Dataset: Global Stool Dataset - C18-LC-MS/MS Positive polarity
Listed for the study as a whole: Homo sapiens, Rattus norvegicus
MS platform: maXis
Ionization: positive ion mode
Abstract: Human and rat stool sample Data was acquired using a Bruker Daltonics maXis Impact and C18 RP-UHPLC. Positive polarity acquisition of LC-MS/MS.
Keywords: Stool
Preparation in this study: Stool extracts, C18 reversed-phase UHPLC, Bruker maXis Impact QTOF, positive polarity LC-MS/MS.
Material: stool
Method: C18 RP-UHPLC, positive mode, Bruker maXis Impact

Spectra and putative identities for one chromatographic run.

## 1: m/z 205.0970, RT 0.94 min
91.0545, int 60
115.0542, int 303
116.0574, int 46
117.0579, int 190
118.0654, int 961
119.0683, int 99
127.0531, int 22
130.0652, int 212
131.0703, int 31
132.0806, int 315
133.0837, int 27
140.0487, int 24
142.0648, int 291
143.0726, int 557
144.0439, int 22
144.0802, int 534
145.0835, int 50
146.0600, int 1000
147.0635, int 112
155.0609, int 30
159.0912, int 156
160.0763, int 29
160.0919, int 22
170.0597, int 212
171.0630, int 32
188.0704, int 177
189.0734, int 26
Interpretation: [M+H]+, C11H12N2O2, NC(Cc1c[nH]c2ccccc12)C(=O)O, Tryptophan [level 2]. Class: Organoheterocyclic compounds > Indoles and derivatives.
Peaks: m/z 91.0545 C7H7+ | m/z 115.0542 C9H7+ | m/z 118.0654 C8H8N+ (piece *c1c[nH]c2ccccc12) | m/z 127.0531 C10H7+ | m/z 130.0652 C9H8N+ indolylmethyl (quinolinium) | m/z 132.0806 C9H10N+ (piece *Cc1c[nH]c2ccccc12) | m/z 142.0648 C10H8N+ | m/z 144.0802 C10H10N+ | m/z 146.0600 C9H8NO+ | m/z 159.0912 C10H11N2+ tryptophan immonium | m/z 170.0597 C11H8NO+ | m/z 188.0704 C11H10NO2+

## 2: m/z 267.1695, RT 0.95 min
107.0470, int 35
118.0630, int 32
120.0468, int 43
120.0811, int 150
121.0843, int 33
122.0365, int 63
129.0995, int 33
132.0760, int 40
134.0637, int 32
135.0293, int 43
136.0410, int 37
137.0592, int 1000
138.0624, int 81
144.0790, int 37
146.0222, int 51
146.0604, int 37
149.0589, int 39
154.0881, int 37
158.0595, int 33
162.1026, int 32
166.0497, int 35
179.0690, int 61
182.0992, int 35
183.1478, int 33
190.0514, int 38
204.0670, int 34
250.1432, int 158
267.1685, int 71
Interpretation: Ion C14H23N2O3+, likely [M+H]+ of C14H22N2O3; structure open. Confidence 0.82.
Peaks: m/z 120.0811 C8H10N+ | m/z 137.0592 C8H9O2+ | m/z 179.0690 C10H11O3+ | m/z 250.1432 C14H20NO3+ | m/z 267.1685 C14H23N2O3+ precursor

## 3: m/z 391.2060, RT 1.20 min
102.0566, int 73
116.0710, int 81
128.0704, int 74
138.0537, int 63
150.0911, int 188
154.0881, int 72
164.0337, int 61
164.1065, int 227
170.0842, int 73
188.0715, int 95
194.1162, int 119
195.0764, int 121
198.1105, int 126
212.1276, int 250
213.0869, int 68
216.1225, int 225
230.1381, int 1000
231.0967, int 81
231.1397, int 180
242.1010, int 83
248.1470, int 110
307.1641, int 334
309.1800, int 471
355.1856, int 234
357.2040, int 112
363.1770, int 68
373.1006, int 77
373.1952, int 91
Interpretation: Ion C17H31N2O8+, likely [M+H]+ of C17H30N2O8; structure open. Likely class: Carboxylic acids and derivatives. Confidence 0.92.
Peaks: m/z 116.0710 C5H10NO2+ | m/z 128.0704 C6H10NO2+ | m/z 138.0537 C7H8NO2+ | m/z 150.0911 C9H12NO+ | m/z 164.0337 C8H6NO3+ | m/z 164.1065 C10H14NO+ | m/z 188.0715 C11H10NO2+ | m/z 194.1162 C11H16NO2+ | m/z 195.0764 C9H11N2O3+ | m/z 198.1105 C10H16NO3+ | m/z 212.1276 C11H18NO3+ | m/z 213.0869 C9H13N2O4+ | m/z 216.1225 C10H18NO4+ | m/z 230.1381 C11H20NO4+ | m/z 231.0967 C9H15N2O5+ | m/z 242.1010 C11H16NO5+ | m/z 248.1470 C11H22NO5+ | m/z 307.1641 C16H23N2O4+ | m/z 309.1800 C16H25N2O4+ | m/z 355.1856 C17H27N2O6+ | m/z 363.1770 C15H27N2O8+ | m/z 373.1952 C17H29N2O7+
Possible structures for C17H30N2O8 [M+H]+ (probability): CC(C)CC(NCC(=O)C(O)C(O)C(O)CO)C(=O)N1CCCC1C(=O)O (in silico) 0.12 | CCC(C)C(NCC(=O)C(O)C(O)C(O)CO)C(=O)N1CCCC1C(=O)O (in silico) 0.04 | something else 0.84
